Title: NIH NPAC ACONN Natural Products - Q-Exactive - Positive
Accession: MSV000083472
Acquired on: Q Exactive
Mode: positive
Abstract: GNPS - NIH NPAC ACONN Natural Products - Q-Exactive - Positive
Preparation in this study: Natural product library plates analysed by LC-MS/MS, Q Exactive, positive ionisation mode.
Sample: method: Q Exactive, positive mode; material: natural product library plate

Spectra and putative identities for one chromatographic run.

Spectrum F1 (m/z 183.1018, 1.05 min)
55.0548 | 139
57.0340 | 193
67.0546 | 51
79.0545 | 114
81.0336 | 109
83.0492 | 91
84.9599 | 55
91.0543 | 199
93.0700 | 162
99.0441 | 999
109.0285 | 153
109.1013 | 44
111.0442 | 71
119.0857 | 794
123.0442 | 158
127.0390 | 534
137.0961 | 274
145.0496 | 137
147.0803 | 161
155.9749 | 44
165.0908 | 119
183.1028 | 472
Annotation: Composition C10H15O3+; not identified further. (p = 0.99).
Peak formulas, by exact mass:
- m/z 55.0548 C4H7+ (loss of C6H8O3)
- m/z 57.0340 C3H5O+ (loss of C7H10O2)
- m/z 67.0546 C5H7+ (loss of C5H8O3)
- m/z 79.0545 C6H7+ (loss of C4H8O3)
- m/z 81.0336 C5H5O+ (loss of C5H10O2)
- m/z 83.0492 C5H7O+ (loss of C5H8O2)
- m/z 91.0543 C7H7+ (loss of C3H8O3)
- m/z 93.0700 C7H9+ (loss of C3H6O3)
- m/z 99.0441 C5H7O2+ (loss of C5H8O)
- m/z 109.0285 C6H5O2+ (loss of C4H10O)
- m/z 109.1013 C8H13+ (loss of C2H2O3)
- m/z 111.0442 C6H7O2+ (loss of C4H8O)
- m/z 119.0857 C9H11+ (loss of CH2O2 + H2O)
- m/z 123.0442 C7H7O2+ (loss of C3H8O)
- m/z 127.0390 C6H7O3+ (loss of C4H8)
- m/z 137.0961 C9H13O+ (loss of CH2O2)
- m/z 147.0803 C10H11O+ (loss of 2 H2O)
- m/z 165.0908 C10H13O2+ (loss of H2O)
- m/z 183.1028 C10H15O3+ precursor

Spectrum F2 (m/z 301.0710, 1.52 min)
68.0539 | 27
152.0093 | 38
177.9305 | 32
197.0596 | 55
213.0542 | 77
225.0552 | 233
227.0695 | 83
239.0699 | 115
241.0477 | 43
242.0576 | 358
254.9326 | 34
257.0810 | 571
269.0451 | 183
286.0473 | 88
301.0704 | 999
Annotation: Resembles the [M+H]+ spectrum of Macrosporin (COc1cc(O)c2c(c1)C(=O)c1cc(C)c(O)cc1C2=O, m/z 285.0757); the precursor differs by +O. So [M+H]+ of C16H12O6. The scaffold is a hypothesis.
Peak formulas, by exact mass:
- m/z 197.0596 C13H9O2+ (loss of C3H4O4)
- m/z 213.0542 C13H9O3+ (loss of C3H4O3)
- m/z 225.0552 C14H9O3+ (loss of C2H4O3)
- m/z 227.0695 C14H11O3+ (loss of C2H2O3)
- m/z 239.0699 C15H11O3+ (loss of CH2O3)
- m/z 242.0576 C14H10O4+•
- m/z 257.0810 C15H13O4+ (loss of CO2)
- m/z 269.0451 C15H9O5+ (loss of CH4O)
- m/z 286.0473 C15H10O6+•
- m/z 301.0704 C16H13O6+ precursor

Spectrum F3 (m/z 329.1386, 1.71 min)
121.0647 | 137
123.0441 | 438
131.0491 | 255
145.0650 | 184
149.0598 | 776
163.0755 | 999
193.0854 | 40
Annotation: Composition C19H21O5+; not identified further. (p = 1.00).
Possible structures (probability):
- 0.29 1,7-bis(3,4-dihydroxyphenyl)-6-hydroxyheptan-3-one, O=C(CCc1ccc(O)c(O)c1)CCC(O)Cc1ccc(O)c(O)c1 as [M+H-H2O]+
- 0.10 Hirsutanonol, O=C(CCc1ccc(O)c(O)c1)CC(O)CCc1ccc(O)c(O)c1 as [M+H-H2O]+
- 0.05 hirsutanone, O=C(C=CCCc1ccc(O)c(O)c1)CCc1ccc(O)c(O)c1 as [M+H]+
- 0.56 other
Peak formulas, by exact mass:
- m/z 121.0647 C8H9O+
- m/z 123.0441 C7H7O2+
- m/z 131.0491 C9H7O+ (loss of C10H14O4)
- m/z 145.0650 C10H9O+ (loss of C9H12O4)
- m/z 149.0598 C9H9O2+ (loss of C10H12O3)
- m/z 163.0755 C10H11O2+ (loss of C9H10O3)
- m/z 193.0854 C11H13O3+ (loss of C8H8O2)

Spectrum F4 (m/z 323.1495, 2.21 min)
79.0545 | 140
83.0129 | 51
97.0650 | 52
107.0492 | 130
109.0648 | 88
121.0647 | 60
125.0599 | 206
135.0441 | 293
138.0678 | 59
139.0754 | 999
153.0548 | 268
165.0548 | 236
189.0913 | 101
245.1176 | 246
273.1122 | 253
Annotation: C17H23O6+; most likely C17H22O6 as [M+H]+. No structure assigned. (p = 0.98).
Possible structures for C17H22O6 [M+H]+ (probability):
- 0.47 COC1(C)C(O)C(=O)C(C)=C(Oc2cc(C)cc(O)c2C)C1O
- 0.04 Aculeatusquinone C, COC1(C)C(O)C(O)=C(C)C(=O)C1Oc1cc(C)cc(O)c1C
- 0.49 other
Peak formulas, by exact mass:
- m/z 79.0545 C6H7+
- m/z 83.0129 C4H3O2+
- m/z 97.0650 C6H9O+
- m/z 107.0492 C7H7O+
- m/z 109.0648 C7H9O+
- m/z 121.0647 C8H9O+
- m/z 125.0599 C7H9O2+ (loss of C10H14O4)
- m/z 135.0441 C8H7O2+ (loss of C9H16O4)
- m/z 139.0754 C8H11O2+ (loss of C9H12O4)
- m/z 153.0548 C8H9O3+ (loss of C9H14O3)
- m/z 165.0548 C9H9O3+ (loss of C8H14O3)
- m/z 189.0913 C12H13O2+ (loss of C5H10O4)
- m/z 245.1176 C15H17O3+ (loss of C2H6O3)
- m/z 273.1122 C16H17O4+ (loss of CH6O2)

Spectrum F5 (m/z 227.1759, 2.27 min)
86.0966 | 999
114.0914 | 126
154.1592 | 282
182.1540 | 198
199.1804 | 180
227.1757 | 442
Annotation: Composition C12H23N2O2+; not identified further. (p = 1.00).
Peak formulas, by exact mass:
- m/z 86.0966 C5H12N+ (loss of C7H11NO2)
- m/z 114.0914 C6H12NO+ (loss of C6H11NO)
- m/z 154.1592 C10H20N+ (loss of C2H3NO2)
- m/z 182.1540 C11H20NO+ (loss of CH3NO)
- m/z 199.1804 C11H23N2O+ (loss of CO)
- m/z 227.1757 C12H23N2O2+ precursor

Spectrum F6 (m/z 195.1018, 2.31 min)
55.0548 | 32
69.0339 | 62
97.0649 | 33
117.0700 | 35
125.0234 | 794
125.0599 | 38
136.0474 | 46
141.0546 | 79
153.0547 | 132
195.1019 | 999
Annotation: Composition C11H15O3+; not identified further. (p = 1.00).
Peak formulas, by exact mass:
- m/z 55.0548 C4H7+ (loss of C7H8O3)
- m/z 69.0339 C4H5O+ (loss of C7H10O2)
- m/z 97.0649 C6H9O+ (loss of C5H6O2)
- m/z 117.0700 C9H9+ (loss of C2H6O3)
- m/z 125.0234 C6H5O3+ (loss of C5H10)
- m/z 125.0599 C7H9O2+ (loss of C4H6O)
- m/z 141.0546 C7H9O3+ (loss of C4H6)
- m/z 153.0547 C8H9O3+ (loss of C3H6)
- m/z 195.1019 C11H15O3+ precursor

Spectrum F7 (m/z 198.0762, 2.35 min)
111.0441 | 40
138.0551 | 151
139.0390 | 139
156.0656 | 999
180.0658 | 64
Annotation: Composition C9H12NO4+; not identified further. (p = 1.00).
Peak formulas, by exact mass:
- m/z 111.0441 C6H7O2+ (loss of C3H5NO2)
- m/z 138.0551 C7H8NO2+ (loss of C2H4O2)
- m/z 139.0390 C7H7O3+ (loss of C2H5NO)
- m/z 156.0656 C7H10NO3+ (loss of C2H2O)
- m/z 180.0658 C9H10NO3+ (loss of H2O)

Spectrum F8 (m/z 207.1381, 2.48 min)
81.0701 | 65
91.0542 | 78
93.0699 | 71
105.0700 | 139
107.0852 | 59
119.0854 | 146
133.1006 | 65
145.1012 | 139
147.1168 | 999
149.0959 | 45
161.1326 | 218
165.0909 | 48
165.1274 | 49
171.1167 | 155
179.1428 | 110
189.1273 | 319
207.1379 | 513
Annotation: Composition C13H19O2+; not identified further. (p = 1.00).
Peak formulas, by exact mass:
- m/z 81.0701 C6H9+ (loss of C7H10O2)
- m/z 91.0542 C7H7+ (loss of C6H12O2)
- m/z 93.0699 C7H9+ (loss of C6H10O2)
- m/z 105.0700 C8H9+ (loss of C5H10O2)
- m/z 107.0852 C8H11+ (loss of C5H8O2)
- m/z 119.0854 C9H11+ (loss of C4H8O2)
- m/z 133.1006 C10H13+ (loss of C3H6O2)
- m/z 145.1012 C11H13+ (loss of C2H6O2)
- m/z 147.1168 C11H15+ (loss of C2H4O2)
- m/z 149.0959 C10H13O+ (loss of C3H6O)
- m/z 161.1326 C12H17+ (loss of CH2O2)
- m/z 165.0909 C10H13O2+ (loss of C3H6)
- m/z 165.1274 C11H17O+ (loss of C2H2O)
- m/z 171.1167 C13H15+ (loss of 2 H2O)
- m/z 179.1428 C12H19O+ (loss of CO)
- m/z 189.1273 C13H17O+ (loss of H2O)
- m/z 207.1379 C13H19O2+ precursor

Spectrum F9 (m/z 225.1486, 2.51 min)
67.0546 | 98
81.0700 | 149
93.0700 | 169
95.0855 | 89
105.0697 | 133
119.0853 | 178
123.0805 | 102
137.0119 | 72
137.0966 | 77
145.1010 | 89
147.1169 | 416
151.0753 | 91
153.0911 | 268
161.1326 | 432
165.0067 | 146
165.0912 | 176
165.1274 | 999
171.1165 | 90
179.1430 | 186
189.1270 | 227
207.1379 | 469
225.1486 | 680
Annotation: C13H21O3+; most likely C13H20O3 as [M+H]+. No structure assigned. (p = 0.70).
Peak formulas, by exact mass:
- m/z 67.0546 C5H7+ (loss of C8H14O3)
- m/z 81.0700 C6H9+ (loss of C7H12O3)
- m/z 93.0700 C7H9+ (loss of C6H12O3)
- m/z 95.0855 C7H11+ (loss of C6H10O3)
- m/z 105.0697 C8H9+ (loss of C5H12O3)
- m/z 119.0853 C9H11+ (loss of C4H10O3)
- m/z 123.0805 C8H11O+ (loss of C5H10O2)
- m/z 137.0966 C9H13O+ (loss of C4H8O2)
- m/z 145.1010 C11H13+ (loss of C2H8O3)
- m/z 147.1169 C11H15+ (loss of C2H6O3)
- m/z 151.0753 C9H11O2+ (loss of C4H10O)
- m/z 153.0911 C9H13O2+ (loss of C4H8O)
- m/z 161.1326 C12H17+ (loss of CH2O2 + H2O)
- m/z 165.0912 C10H13O2+ (loss of C3H8O)
- m/z 165.1274 C11H17O+ (loss of C2H4O2)
- m/z 171.1165 C13H15+ (loss of 3 H2O)
- m/z 179.1430 C12H19O+ (loss of CH2O2)
- m/z 189.1270 C13H17O+ (loss of 2 H2O)
- m/z 207.1379 C13H19O2+ (loss of H2O)
- m/z 225.1486 C13H21O3+ precursor

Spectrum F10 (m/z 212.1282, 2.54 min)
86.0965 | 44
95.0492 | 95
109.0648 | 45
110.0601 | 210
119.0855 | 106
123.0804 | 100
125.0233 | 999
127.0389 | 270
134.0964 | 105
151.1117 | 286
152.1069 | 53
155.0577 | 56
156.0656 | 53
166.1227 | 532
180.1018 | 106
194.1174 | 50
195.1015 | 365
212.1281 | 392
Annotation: Composition C11H18NO3+; not identified further. Class: Pyrans. (p = 1.00).
Peak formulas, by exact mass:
- m/z 86.0965 C5H12N+ (loss of C6H6O3)
- m/z 95.0492 C6H7O+ (loss of C5H11NO2)
- m/z 109.0648 C7H9O+ (loss of C4H9NO2)
- m/z 110.0601 C6H8NO+ (loss of C5H10O2)
- m/z 119.0855 C9H11+ (loss of C2H7NO3)
- m/z 123.0804 C8H11O+ (loss of C3H7NO2)
- m/z 125.0233 C6H5O3+ (loss of C5H13N)
- m/z 127.0389 C6H7O3+ (loss of C5H11N)
- m/z 134.0964 C9H12N+ (loss of C2H6O3)
- m/z 151.1117 C10H15O+ (loss of CH3NO2)
- m/z 152.1069 C9H14NO+ (loss of C2H4O2)
- m/z 156.0656 C7H10NO3+ (loss of C4H8)
- m/z 166.1227 C10H16NO+ (loss of CH2O2)
- m/z 180.1018 C10H14NO2+ (loss of CH4O)
- m/z 194.1174 C11H16NO2+ (loss of H2O)
- m/z 195.1015 C11H15O3+ (loss of NH3)
- m/z 212.1281 C11H18NO3+ precursor

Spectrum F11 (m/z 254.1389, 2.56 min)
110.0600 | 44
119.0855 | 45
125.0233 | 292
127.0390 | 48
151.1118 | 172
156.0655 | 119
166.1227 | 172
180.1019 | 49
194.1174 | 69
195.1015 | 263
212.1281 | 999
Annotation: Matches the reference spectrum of N-[1-(4-methoxy-6-oxopyran-2-yl)-2-methylbutyl]acetamide. Formula C13H19NO4, ion [M+H]+, structure CCC(C)C(NC(C)=O)c1cc(OC)cc(=O)o1.
Peak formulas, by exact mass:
- m/z 110.0600 C6H8NO+ (loss of C7H12O3)
- m/z 119.0855 C9H11+ (loss of C4H9NO4)
- m/z 125.0233 C6H5O3+ (*c1cc(OC)cc(=O)o1)
- m/z 127.0390 C6H7O3+ (*c1cc(OC)cc(=O)o1)
- m/z 151.1118 C10H15O+ (loss of C3H5NO3)
- m/z 156.0655 C7H10NO3+ (loss of C6H10O)
- m/z 166.1227 C10H16NO+ (loss of C3H4O3)
- m/z 180.1019 C10H14NO2+ (loss of C3H6O2)
- m/z 194.1174 C11H16NO2+ (loss of C2H4O2)
- m/z 195.1015 C11H15O3+ (*C(c1cc(OC)cc(=O)o1)C(C)CC)
- m/z 212.1281 C11H18NO3+ (loss of C2H2O)

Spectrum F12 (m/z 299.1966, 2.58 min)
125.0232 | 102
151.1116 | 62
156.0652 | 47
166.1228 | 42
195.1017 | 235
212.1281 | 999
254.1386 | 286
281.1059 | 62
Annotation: Best ion formula, uncertain: C15H27N2O4+. (p = 0.51).
Peak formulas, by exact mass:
- m/z 125.0232 C6H5O3+ (loss of C9H22N2O)
- m/z 151.1116 C10H15O+ (loss of C5H12N2O3)
- m/z 156.0652 C7H10NO3+ (loss of C8H17NO)
- m/z 166.1228 C10H16NO+ (loss of C5H11NO3)
- m/z 195.1017 C11H15O3+ (loss of C4H12N2O)
- m/z 212.1281 C11H18NO3+ (loss of C4H9NO)
- m/z 254.1386 C13H20NO4+ (loss of C2H7N)

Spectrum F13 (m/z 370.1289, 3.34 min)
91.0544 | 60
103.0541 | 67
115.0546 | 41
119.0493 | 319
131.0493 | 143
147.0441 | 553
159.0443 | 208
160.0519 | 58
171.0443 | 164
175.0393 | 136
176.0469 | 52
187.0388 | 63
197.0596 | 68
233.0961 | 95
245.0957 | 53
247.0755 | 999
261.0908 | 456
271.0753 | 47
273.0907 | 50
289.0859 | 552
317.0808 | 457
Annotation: [M+NH4]+ of C20H16O6; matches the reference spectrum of OC1C=CC(O)C23OC12C(O)C=CC31Oc2cccc3cccc(c23)O1.
Peak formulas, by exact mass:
- m/z 91.0544 C7H7+
- m/z 103.0541 C8H7+
- m/z 115.0546 C9H7+
- m/z 119.0493 C8H7O+
- m/z 131.0493 C9H7O+
- m/z 147.0441 C9H7O2+
- m/z 159.0443 C10H7O2+
- m/z 171.0443 C11H7O2+ (loss of C9H13NO4)
- m/z 175.0393 C10H7O3+ (loss of C10H13NO3)
- m/z 187.0388 C11H7O3+ (loss of C9H13NO3)
- m/z 197.0596 C13H9O2+ (loss of C7H11NO4)
- m/z 233.0961 C17H13O+ (loss of C3H7NO5)
- m/z 245.0957 C18H13O+ (loss of C2H7NO5)
- m/z 247.0755 C17H11O2+ (loss of C3H9NO4)
- m/z 261.0908 C18H13O2+ (loss of C2H7NO4)
- m/z 271.0753 C19H11O2+ (loss of CH9NO4)
- m/z 273.0907 C19H13O2+ (loss of CH7NO4)
- m/z 289.0859 C19H13O3+ (loss of CH7NO3)
- m/z 317.0808 C20H13O4+ (loss of 2 H2O + NH3)

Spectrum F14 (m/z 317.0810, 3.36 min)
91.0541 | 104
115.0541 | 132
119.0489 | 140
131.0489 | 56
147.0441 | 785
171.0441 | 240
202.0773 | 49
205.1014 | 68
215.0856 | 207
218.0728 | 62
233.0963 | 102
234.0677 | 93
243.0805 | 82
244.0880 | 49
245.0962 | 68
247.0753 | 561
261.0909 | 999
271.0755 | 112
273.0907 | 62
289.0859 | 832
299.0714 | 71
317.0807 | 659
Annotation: Composition C20H13O4+; not identified further. (p = 0.99) Co-elutes with F13, which gives this ion as a fragment: possibly formed in the source.
Peak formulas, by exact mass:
- m/z 115.0541 C9H7+
- m/z 119.0489 C8H7O+ (loss of C12H6O3)
- m/z 131.0489 C9H7O+ (loss of C11H6O3)
- m/z 147.0441 C9H7O2+ (loss of C11H6O2)
- m/z 171.0441 C11H7O2+ (loss of C9H6O2)
- m/z 215.0856 C17H11+ (loss of C3H2O4)
- m/z 233.0963 C17H13O+ (loss of C3O3)
- m/z 243.0805 C18H11O+ (loss of C2H2O3)
- m/z 245.0962 C18H13O+ (loss of C2O3)
- m/z 247.0753 C17H11O2+ (loss of C3H2O2)
- m/z 261.0909 C18H13O2+ (loss of C2O2)
- m/z 271.0755 C19H11O2+ (loss of CH2O2)
- m/z 273.0907 C19H13O2+ (loss of CO2)
- m/z 289.0859 C19H13O3+ (loss of CO)
- m/z 317.0807 C20H13O4+ precursor

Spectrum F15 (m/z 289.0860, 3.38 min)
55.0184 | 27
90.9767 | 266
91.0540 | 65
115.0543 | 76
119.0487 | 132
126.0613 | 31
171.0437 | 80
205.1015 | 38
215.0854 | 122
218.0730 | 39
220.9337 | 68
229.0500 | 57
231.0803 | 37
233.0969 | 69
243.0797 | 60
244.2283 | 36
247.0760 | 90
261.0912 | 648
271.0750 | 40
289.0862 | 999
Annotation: Composition C19H13O3+; not identified further. (p = 0.99).
Peak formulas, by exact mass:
- m/z 55.0184 C3H3O+
- m/z 91.0540 C7H7+ (loss of C12H6O3)
- m/z 115.0543 C9H7+ (loss of C10H6O3)
- m/z 119.0487 C8H7O+ (loss of C11H6O2)
- m/z 171.0437 C11H7O2+ (loss of C8H6O)
- m/z 205.1015 C16H13+ (loss of C3O3)
- m/z 215.0854 C17H11+ (loss of C2H2O3)
- m/z 231.0803 C17H11O+ (loss of C2H2O2)
- m/z 233.0969 C17H13O+ (loss of C2O2)
- m/z 243.0797 C18H11O+ (loss of CH2O2)
- m/z 247.0760 C17H11O2+ (loss of C2H2O)
- m/z 261.0912 C18H13O2+ (loss of CO)
- m/z 271.0750 C19H11O2+ (loss of H2O)
- m/z 289.0862 C19H13O3+ precursor

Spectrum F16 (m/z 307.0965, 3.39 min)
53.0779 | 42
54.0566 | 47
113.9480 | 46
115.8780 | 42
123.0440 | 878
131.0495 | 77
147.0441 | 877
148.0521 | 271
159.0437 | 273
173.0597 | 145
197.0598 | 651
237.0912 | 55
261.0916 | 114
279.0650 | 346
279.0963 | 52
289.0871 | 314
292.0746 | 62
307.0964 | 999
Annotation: Best ion formula, uncertain: C19H15O4+. (p = 0.79).
Peak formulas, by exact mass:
- m/z 123.0440 C7H7O2+ (loss of C12H8O2)
- m/z 131.0495 C9H7O+ (loss of C10H8O3)
- m/z 147.0441 C9H7O2+ (loss of C10H8O2)
- m/z 148.0521 C9H8O2+•
- m/z 159.0437 C10H7O2+ (loss of C9H8O2)
- m/z 173.0597 C11H9O2+ (loss of C8H6O2)
- m/z 197.0598 C13H9O2+ (loss of C6H6O2)
- m/z 237.0912 C16H13O2+ (loss of C3H2O2)
- m/z 261.0916 C18H13O2+ (loss of CH2O2)
- m/z 279.0650 C17H11O4+ (loss of C2H4)
- m/z 307.0964 C19H15O4+ precursor

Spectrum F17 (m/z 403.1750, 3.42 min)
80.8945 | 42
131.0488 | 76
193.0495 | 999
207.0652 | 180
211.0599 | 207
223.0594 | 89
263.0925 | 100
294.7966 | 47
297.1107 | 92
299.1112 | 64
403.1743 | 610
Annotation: C22H27O7+; most likely C22H26O7 as [M+H]+. No structure assigned. (p = 0.98).
Possible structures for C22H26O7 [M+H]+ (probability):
- 0.19 COc1cc(OC)c2c(c1CC(O)C(C)(O)CO)OC(c1ccccc1)CC2=O (in silico)
- 0.81 other
Peak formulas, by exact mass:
- m/z 131.0488 C9H7O+
- m/z 193.0495 C10H9O4+
- m/z 207.0652 C11H11O4+ (loss of C11H16O3)
- m/z 211.0599 C10H11O5+ (loss of C12H16O2)
- m/z 223.0594 C11H11O5+ (loss of C11H16O2)
- m/z 403.1743 C22H27O7+ precursor

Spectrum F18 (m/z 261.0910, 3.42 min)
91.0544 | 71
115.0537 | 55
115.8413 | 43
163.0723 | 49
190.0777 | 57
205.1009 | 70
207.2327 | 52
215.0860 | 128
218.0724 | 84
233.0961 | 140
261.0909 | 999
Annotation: Composition C18H13O2+; not identified further. (p = 0.98).
Peak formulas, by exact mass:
- m/z 91.0544 C7H7+ (loss of C11H6O2)
- m/z 115.0537 C9H7+ (loss of C9H6O2)
- m/z 190.0777 C15H10+•
- m/z 205.1009 C16H13+ (loss of C2O2)
- m/z 215.0860 C17H11+ (loss of CH2O2)
- m/z 218.0724 C16H10O+•
- m/z 233.0961 C17H13O+ (loss of CO)
- m/z 261.0909 C18H13O2+ precursor

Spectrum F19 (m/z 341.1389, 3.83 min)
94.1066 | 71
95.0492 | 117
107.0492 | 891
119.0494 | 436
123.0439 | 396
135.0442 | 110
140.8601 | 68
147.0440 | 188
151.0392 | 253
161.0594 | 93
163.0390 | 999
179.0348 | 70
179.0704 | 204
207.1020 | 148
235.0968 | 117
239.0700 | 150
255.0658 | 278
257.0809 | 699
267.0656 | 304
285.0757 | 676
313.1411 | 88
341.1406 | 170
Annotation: Composition C20H21O5+; not identified further. (p = 0.97).
Peak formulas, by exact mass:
- m/z 95.0492 C6H7O+
- m/z 107.0492 C7H7O+
- m/z 119.0494 C8H7O+
- m/z 123.0439 C7H7O2+
- m/z 135.0442 C8H7O2+
- m/z 147.0440 C9H7O2+ (loss of C11H14O3)
- m/z 151.0392 C8H7O3+ (loss of C12H14O2)
- m/z 161.0594 C10H9O2+ (loss of C10H12O3)
- m/z 163.0390 C9H7O3+ (loss of C11H14O2)
- m/z 179.0348 C9H7O4+ (loss of C11H14O)
- m/z 179.0704 C10H11O3+ (loss of C10H10O2)
- m/z 207.1020 C12H15O3+ (loss of C8H6O2)
- m/z 235.0968 C13H15O4+ (loss of C7H6O)
- m/z 239.0700 C15H11O3+ (loss of C5H10O2)
- m/z 255.0658 C15H11O4+ (loss of C5H10O)
- m/z 257.0809 C15H13O4+ (loss of C5H8O)
- m/z 267.0656 C16H11O4+ (loss of C4H10O)
- m/z 285.0757 C16H13O5+ (loss of C4H8)
- m/z 341.1406 C20H21O5+ precursor

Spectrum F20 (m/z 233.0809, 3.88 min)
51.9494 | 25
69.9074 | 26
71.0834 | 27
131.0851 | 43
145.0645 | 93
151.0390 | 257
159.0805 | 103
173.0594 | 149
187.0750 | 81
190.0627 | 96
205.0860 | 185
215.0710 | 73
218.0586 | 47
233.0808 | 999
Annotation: C13H13O4+; most likely C13H12O4 as [M+H]+. No structure assigned. (p = 0.74).
Possible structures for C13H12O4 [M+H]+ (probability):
- 0.29 6-hydroxy-7-methoxy-2,3-dimethylnaphthalene-1,4-dione, COc1cc2c(cc1O)C(=O)C(C)=C(C)C2=O
- 0.09 5-hydroxy-7-methoxy-2,3-dimethylnaphthalene-1,4-dione, COc1cc(O)c2c(c1)C(=O)C(C)=C(C)C2=O
- 0.04 CCC1=CC(=O)c2cc(OC)c(O)cc2C1=O (in silico)
- 0.03 COc1ccc2c(c1O)C(=O)C(C)=C(C)C2=O (in silico)
- 0.55 other
Peak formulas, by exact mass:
- m/z 131.0851 C10H11+ (loss of C3H2O4)
- m/z 145.0645 C10H9O+ (loss of C3H4O3)
- m/z 151.0390 C8H7O3+ (loss of C5H6O)
- m/z 159.0805 C11H11O+ (loss of C2H2O3)
- m/z 173.0594 C11H9O2+ (loss of C2H4O2)
- m/z 187.0750 C12H11O2+ (loss of CH2O2)
- m/z 190.0627 C11H10O3+•
- m/z 205.0860 C12H13O3+ (loss of CO)
- m/z 215.0710 C13H11O3+ (loss of H2O)
- m/z 233.0808 C13H13O4+ precursor

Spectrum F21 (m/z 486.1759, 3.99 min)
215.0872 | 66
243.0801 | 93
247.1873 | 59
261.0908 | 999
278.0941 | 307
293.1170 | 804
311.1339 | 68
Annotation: Formula C25H24O9, ion [M+NH4]+. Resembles Echoside B (COc1c(-c2ccccc2)cc(OC2OC(C(=O)O)C(O)C(O)C2O)c(-c2ccccc2)c1O) but not peak for peak; possibly an isomer.
Peak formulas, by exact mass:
- m/z 243.0801 C18H11O+
- m/z 261.0908 C18H13O2+
- m/z 278.0941 C18H14O3+•
- m/z 293.1170 C19H17O3+ (loss of C6H11NO6)

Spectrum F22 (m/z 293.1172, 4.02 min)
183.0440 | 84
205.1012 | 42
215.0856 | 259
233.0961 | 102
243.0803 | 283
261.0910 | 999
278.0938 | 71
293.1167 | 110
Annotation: Composition C19H17O3+; not identified further. Class: Benzene and substituted derivatives. (p = 1.00) May be an in-source fragment of F21.
Peak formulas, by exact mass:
- m/z 183.0440 C12H7O2+ (loss of C7H10O)
- m/z 205.1012 C16H13+ (loss of C3H4O3)
- m/z 215.0856 C17H11+ (loss of C2H6O3)
- m/z 233.0961 C17H13O+ (loss of C2H4O2)
- m/z 243.0803 C18H11O+ (loss of CH6O2)
- m/z 261.0910 C18H13O2+ (loss of CH4O)
- m/z 293.1167 C19H17O3+ precursor

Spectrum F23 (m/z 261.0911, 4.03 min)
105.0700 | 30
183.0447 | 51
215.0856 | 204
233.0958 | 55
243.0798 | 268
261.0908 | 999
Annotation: Composition C18H13O2+; not identified further. (p = 1.00).
Peak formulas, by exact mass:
- m/z 183.0447 C12H7O2+ (loss of C6H6)
- m/z 215.0856 C17H11+ (loss of CH2O2)
- m/z 233.0958 C17H13O+ (loss of CO)
- m/z 243.0798 C18H11O+ (loss of H2O)
- m/z 261.0908 C18H13O2+ precursor

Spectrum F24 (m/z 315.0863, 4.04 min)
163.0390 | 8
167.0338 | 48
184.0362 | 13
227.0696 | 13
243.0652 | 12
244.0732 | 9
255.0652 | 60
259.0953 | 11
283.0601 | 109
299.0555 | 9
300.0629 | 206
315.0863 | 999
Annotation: [M+H]+ of C17H14O6. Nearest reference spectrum Odoratin, COc1ccc(-c2coc3cc(O)c(OC)cc3c2=O)cc1O; the fit is partial, so an isomer is as likely.
Peak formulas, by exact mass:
- m/z 163.0390 C9H7O3+ (loss of C8H8O3)
- m/z 167.0338 C8H7O4+ (loss of C9H8O2)
- m/z 227.0696 C14H11O3+ (loss of C3H4O3)
- m/z 243.0652 C14H11O4+ (loss of C3H4O2)
- m/z 255.0652 C15H11O4+ (loss of C2H4O2)
- m/z 283.0601 C16H11O5+ (loss of CH4O)
- m/z 299.0555 C16H11O6+ (loss of CH4)
- m/z 300.0629 C16H12O6+•
- m/z 315.0863 C17H15O6+ precursor

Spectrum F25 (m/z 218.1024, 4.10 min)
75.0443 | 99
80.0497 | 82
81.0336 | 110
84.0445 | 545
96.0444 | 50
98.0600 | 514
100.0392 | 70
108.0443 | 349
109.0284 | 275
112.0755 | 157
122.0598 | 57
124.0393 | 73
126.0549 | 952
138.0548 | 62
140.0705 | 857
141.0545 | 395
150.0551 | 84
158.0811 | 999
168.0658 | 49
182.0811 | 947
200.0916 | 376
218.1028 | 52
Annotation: Composition C9H16NO5+; not identified further. (p = 1.00).
Peak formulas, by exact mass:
- m/z 75.0443 C3H7O2+ (loss of C6H9NO3)
- m/z 80.0497 C5H6N+ (loss of C4H10O5)
- m/z 81.0336 C5H5O+ (loss of C4H11NO4)
- m/z 84.0445 C4H6NO+ (loss of C5H10O4)
- m/z 96.0444 C5H6NO+ (loss of C4H10O4)
- m/z 98.0600 C5H8NO+ (loss of C4H8O4)
- m/z 100.0392 C4H6NO2+ (loss of C5H10O3)
- m/z 108.0443 C6H6NO+ (loss of C3H10O4)
- m/z 109.0284 C6H5O2+ (loss of C3H11NO3)
- m/z 112.0755 C6H10NO+ (loss of C3H6O4)
- m/z 122.0598 C7H8NO+ (loss of C2H8O4)
- m/z 124.0393 C6H6NO2+ (loss of C3H10O3)
- m/z 126.0549 C6H8NO2+ (loss of C3H8O3)
- m/z 138.0548 C7H8NO2+ (loss of C2H8O3)
- m/z 140.0705 C7H10NO2+ (loss of C2H6O3)
- m/z 141.0545 C7H9O3+ (loss of C2H7NO2)
- m/z 150.0551 C8H8NO2+ (loss of CH8O3)
- m/z 158.0811 C7H12NO3+ (loss of C2H4O2)
- m/z 168.0658 C8H10NO3+ (loss of CH6O2)
- m/z 182.0811 C9H12NO3+ (loss of 2 H2O)
- m/z 200.0916 C9H14NO4+ (loss of H2O)
- m/z 218.1028 C9H16NO5+ precursor
